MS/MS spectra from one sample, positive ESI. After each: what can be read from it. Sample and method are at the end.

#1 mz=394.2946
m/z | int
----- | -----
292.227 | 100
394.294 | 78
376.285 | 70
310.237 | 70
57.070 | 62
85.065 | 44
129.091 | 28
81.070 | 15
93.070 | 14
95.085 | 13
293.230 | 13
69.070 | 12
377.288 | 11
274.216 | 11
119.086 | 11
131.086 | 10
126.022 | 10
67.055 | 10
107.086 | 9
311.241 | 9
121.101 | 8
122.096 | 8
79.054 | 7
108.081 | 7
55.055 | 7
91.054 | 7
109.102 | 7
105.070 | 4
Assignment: Composition C23H40NO4+; not identified further. (p = 0.98). Eluted at 4.6 min.
Annotated peaks: 394.294 C23H40NO4+ (precursor) | 376.285 C23H38NO3+ | 310.237 C18H32NO3+ | 292.227 C18H30NO2+ | 274.216 C18H28NO+ | 131.086 C10H11+ | 129.091 C7H13O2+ | 122.096 C8H12N+ | 121.101 C9H13+ | 119.086 C9H11+ | 109.102 C8H13+ | 108.081 C7H10N+ | 107.086 C8H11+ | 105.070 C8H9+ | 95.085 C7H11+ | 93.070 C7H9+ | 91.054 C7H7+ | 85.065 C5H9O+ | 81.070 C6H9+ | 79.054 C6H7+ | 69.070 C5H9+ | 67.055 C5H7+ | 57.070 C4H9+ | 55.055 C4H7+

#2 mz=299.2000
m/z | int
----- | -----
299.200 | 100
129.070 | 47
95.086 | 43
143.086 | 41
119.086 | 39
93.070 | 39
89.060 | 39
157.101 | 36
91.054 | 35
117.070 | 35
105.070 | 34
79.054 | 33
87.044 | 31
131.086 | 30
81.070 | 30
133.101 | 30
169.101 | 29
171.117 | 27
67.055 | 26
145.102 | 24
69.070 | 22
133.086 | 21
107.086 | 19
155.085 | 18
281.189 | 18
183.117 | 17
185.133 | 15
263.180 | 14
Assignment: Composition C20H27O2+; not identified further. (p = 1.00). Eluted at 4.6 min.
Annotated peaks: 299.200 C20H27O2+ (precursor) | 281.189 C20H25O+ | 263.180 C20H23+ | 185.133 C14H17+ | 183.117 C14H15+ | 171.117 C13H15+ | 169.101 C13H13+ | 157.101 C12H13+ | 155.085 C12H11+ | 145.102 C11H13+ | 143.086 C11H11+ | 133.101 C10H13+ | 131.086 C10H11+ | 129.070 C10H9+ | 119.086 C9H11+ | 117.070 C9H9+ | 107.086 C8H11+ | 105.070 C8H9+ | 95.086 C7H11+ | 93.070 C7H9+ | 91.054 C7H7+ | 87.044 C4H7O2+ | 81.070 C6H9+ | 79.054 C6H7+ | 69.070 C5H9+ | 67.055 C5H7+

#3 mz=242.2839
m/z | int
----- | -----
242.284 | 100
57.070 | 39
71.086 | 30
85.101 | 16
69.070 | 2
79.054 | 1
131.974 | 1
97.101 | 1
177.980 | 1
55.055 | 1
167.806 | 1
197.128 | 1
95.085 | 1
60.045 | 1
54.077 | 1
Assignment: Composition C16H36N+; not identified further. (p = 1.00). Eluted at 4.6 min.
Annotated peaks: 242.284 C16H36N+ (precursor) | 85.101 C6H13+ | 71.086 C5H11+ | 69.070 C5H9+ | 57.070 C4H9+

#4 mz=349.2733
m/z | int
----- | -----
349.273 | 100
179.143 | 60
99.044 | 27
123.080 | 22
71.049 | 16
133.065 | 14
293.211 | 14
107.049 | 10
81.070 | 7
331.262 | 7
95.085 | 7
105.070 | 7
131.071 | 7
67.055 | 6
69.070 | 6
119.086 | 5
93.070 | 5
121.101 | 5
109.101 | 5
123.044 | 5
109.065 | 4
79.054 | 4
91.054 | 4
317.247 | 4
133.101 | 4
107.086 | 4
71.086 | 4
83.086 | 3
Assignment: Composition C22H37O3+; not identified further. (p = 0.98). Eluted at 4.6 min.
Annotated peaks: 349.273 C22H37O3+ (precursor) | 331.262 C22H35O2+ | 317.247 C21H33O2+ | 293.211 C18H29O3+ | 179.143 C12H19O+ | 133.101 C10H13+ | 133.065 C9H9O+ | 131.071 C6H11O3+ | 123.080 C8H11O+ | 123.044 C7H7O2+ | 121.101 C9H13+ | 119.086 C9H11+ | 109.101 C8H13+ | 109.065 C7H9O+ | 107.086 C8H11+ | 107.049 C7H7O+ | 105.070 C8H9+ | 99.044 C5H7O2+ | 95.085 C7H11+ | 93.070 C7H9+ | 91.054 C7H7+ | 83.086 C6H11+ | 81.070 C6H9+ | 79.054 C6H7+ | 71.086 C5H11+ | 71.049 C4H7O+ | 69.070 C5H9+ | 67.055 C5H7+

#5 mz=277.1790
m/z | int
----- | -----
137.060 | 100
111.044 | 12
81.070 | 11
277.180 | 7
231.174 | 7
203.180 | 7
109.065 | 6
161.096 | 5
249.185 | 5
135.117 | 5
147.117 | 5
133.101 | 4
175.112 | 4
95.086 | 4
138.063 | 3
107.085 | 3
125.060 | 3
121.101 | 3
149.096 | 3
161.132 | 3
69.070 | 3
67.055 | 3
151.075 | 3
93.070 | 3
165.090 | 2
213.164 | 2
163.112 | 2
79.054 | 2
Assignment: Composition C17H25O3+; not identified further. (p = 1.00). Eluted at 4.7 min.
Annotated peaks: 277.180 C17H25O3+ (precursor) | 249.185 C16H25O2+ | 231.174 C16H23O+ | 203.180 C15H23+ | 161.096 C11H13O+ | 147.117 C11H15+ | 137.060 C8H9O2+ | 135.117 C10H15+ | 111.044 C6H7O2+ | 109.065 C7H9O+ | 81.070 C6H9+

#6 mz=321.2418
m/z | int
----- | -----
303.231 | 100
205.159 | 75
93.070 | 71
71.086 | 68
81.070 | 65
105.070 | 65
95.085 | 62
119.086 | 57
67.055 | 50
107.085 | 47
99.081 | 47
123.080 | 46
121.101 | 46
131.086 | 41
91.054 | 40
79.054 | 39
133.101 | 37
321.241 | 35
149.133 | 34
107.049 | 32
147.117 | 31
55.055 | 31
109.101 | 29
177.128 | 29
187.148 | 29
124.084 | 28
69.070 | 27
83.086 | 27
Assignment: Composition C20H33O3+; not identified further. (p = 1.00). Eluted at 4.7 min.
Annotated peaks: 321.241 C20H33O3+ (precursor) | 303.231 C20H31O2+ | 205.159 C14H21O+ | 187.148 C14H19+ | 177.128 C12H17O+ | 149.133 C11H17+ | 147.117 C11H15+ | 133.101 C10H13+ | 131.086 C10H11+ | 123.080 C8H11O+ | 121.101 C9H13+ | 119.086 C9H11+ | 109.101 C8H13+ | 107.085 C8H11+ | 107.049 C7H7O+ | 105.070 C8H9+ | 99.081 C6H11O+ | 95.085 C7H11+ | 93.070 C7H9+ | 91.054 C7H7+ | 83.086 C6H11+ | 81.070 C6H9+ | 79.054 C6H7+ | 71.086 C5H11+ | 69.070 C5H9+ | 67.055 C5H7+ | 55.055 C4H7+

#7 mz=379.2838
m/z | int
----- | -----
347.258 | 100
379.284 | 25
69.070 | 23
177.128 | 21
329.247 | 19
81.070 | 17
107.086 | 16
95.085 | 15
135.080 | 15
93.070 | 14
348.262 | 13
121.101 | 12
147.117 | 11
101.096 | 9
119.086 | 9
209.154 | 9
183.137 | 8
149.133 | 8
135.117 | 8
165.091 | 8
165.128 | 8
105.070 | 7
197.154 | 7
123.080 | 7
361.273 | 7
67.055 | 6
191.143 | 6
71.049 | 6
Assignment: Composition C23H39O4+; not identified further. (p = 0.99). Eluted at 4.7 min.
Annotated peaks: 379.284 C23H39O4+ (precursor) | 361.273 C23H37O3+ | 347.258 C22H35O3+ | 329.247 C22H33O2+ | 209.154 C13H21O2+ | 197.154 C12H21O2+ | 191.143 C13H19O+ | 183.137 C11H19O2+ | 177.128 C12H17O+ | 165.128 C11H17O+ | 165.091 C10H13O2+ | 149.133 C11H17+ | 147.117 C11H15+ | 135.117 C10H15+ | 135.080 C9H11O+ | 123.080 C8H11O+ | 121.101 C9H13+ | 119.086 C9H11+ | 107.086 C8H11+ | 105.070 C8H9+ | 101.096 C6H13O+ | 95.085 C7H11+ | 93.070 C7H9+ | 81.070 C6H9+ | 71.049 C4H7O+ | 69.070 C5H9+ | 67.055 C5H7+

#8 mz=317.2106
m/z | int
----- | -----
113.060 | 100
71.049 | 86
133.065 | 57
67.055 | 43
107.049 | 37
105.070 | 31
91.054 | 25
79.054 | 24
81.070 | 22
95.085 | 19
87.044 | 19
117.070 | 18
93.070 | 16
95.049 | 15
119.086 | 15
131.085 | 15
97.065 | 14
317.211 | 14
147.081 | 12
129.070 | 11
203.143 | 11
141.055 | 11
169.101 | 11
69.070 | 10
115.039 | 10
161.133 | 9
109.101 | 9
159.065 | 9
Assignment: Composition C20H29O3+; not identified further. (p = 0.99). Eluted at 4.8 min.
Annotated peaks: 317.211 C20H29O3+ (precursor) | 203.143 C14H19O+ | 169.101 C13H13+ | 161.133 C12H17+ | 147.081 C10H11O+ | 141.055 C7H9O3+ | 133.065 C9H9O+ | 131.085 C10H11+ | 129.070 C10H9+ | 119.086 C9H11+ | 117.070 C9H9+ | 115.039 C5H7O3+ | 113.060 C6H9O2+ | 109.101 C8H13+ | 107.049 C7H7O+ | 105.070 C8H9+ | 97.065 C6H9O+ | 95.085 C7H11+ | 95.049 C6H7O+ | 93.070 C7H9+ | 91.054 C7H7+ | 87.044 C4H7O2+ | 81.070 C6H9+ | 79.054 C6H7+ | 71.049 C4H7O+ | 69.070 C5H9+ | 67.055 C5H7+

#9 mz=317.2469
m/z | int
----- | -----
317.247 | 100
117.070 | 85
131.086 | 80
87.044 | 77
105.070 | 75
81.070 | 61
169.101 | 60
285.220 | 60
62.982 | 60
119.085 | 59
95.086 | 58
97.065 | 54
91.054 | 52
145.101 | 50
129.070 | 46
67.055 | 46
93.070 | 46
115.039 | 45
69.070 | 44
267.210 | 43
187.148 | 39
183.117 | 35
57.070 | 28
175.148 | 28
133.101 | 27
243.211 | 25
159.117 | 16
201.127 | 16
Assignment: Composition C21H33O2+; not identified further. (p = 1.00). Eluted at 4.9 min.
Annotated peaks: 317.247 C21H33O2+ (precursor) | 285.220 C20H29O+ | 267.210 C20H27+ | 243.211 C18H27+ | 201.127 C14H17O+ | 187.148 C14H19+ | 175.148 C13H19+ | 169.101 C13H13+ | 159.117 C12H15+ | 145.101 C11H13+ | 133.101 C10H13+ | 131.086 C10H11+ | 129.070 C10H9+ | 119.085 C9H11+ | 117.070 C9H9+ | 105.070 C8H9+ | 97.065 C6H9O+ | 95.086 C7H11+ | 93.070 C7H9+ | 91.054 C7H7+ | 87.044 C4H7O2+ | 81.070 C6H9+ | 69.070 C5H9+ | 67.055 C5H7+ | 57.070 C4H9+

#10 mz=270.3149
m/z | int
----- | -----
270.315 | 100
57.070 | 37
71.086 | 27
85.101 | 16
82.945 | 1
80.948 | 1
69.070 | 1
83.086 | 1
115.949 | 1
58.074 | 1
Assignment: Composition C18H40N+; not identified further. (p = 1.00). Eluted at 5.0 min.
Annotated peaks: 270.315 C18H40N+ (precursor) | 85.101 C6H13+ | 71.086 C5H11+ | 57.070 C4H9+

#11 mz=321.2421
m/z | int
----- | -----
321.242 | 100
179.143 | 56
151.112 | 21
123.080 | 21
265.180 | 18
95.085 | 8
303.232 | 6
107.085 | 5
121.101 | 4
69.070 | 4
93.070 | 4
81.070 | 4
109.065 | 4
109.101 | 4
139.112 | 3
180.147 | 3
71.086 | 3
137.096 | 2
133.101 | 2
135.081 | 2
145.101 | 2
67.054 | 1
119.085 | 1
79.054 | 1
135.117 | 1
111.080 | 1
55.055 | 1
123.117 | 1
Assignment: Composition C20H33O3+; not identified further. (p = 1.00). Eluted at 5.0 min.
Annotated peaks: 321.242 C20H33O3+ (precursor) | 303.232 C20H31O2+ | 265.180 C16H25O3+ | 179.143 C12H19O+ | 151.112 C10H15O+ | 139.112 C9H15O+ | 137.096 C9H13O+ | 133.101 C10H13+ | 123.080 C8H11O+ | 121.101 C9H13+ | 109.101 C8H13+ | 109.065 C7H9O+ | 107.085 C8H11+ | 95.085 C7H11+ | 93.070 C7H9+ | 81.070 C6H9+ | 71.086 C5H11+ | 69.070 C5H9+

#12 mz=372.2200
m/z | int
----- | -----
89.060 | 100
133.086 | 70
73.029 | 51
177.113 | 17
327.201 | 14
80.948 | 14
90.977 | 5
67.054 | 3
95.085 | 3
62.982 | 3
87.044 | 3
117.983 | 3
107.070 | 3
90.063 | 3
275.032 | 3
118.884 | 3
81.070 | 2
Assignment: Likely formula C15H30O9 ([M+NH4]+, ion C15H34NO9+). Class: Carboxylic acids and derivatives. (p = 0.97). Eluted at 5.3 min.
Candidates for C15H30O9 [M+NH4]+, with the chance of each: 22% O=COCCOCCOCCOCCOCCOCCOCCO (in silico) | 5% O=C(O)CCOCCOCCOCCOCCOCCOCCO | 73% other
Annotated peaks: 327.201 C14H31O8+ | 177.113 C8H17O4+ | 133.086 C6H13O3+ | 89.060 C4H9O2+ | 73.029 C3H5O2+

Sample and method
Source given for the study: environmental samples
Mass spectrometer: Q Exactive
Preparation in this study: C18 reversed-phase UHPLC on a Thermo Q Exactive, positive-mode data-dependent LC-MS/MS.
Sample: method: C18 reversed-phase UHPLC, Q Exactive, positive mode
Data set: EMP 500 Metabolomics
Accession: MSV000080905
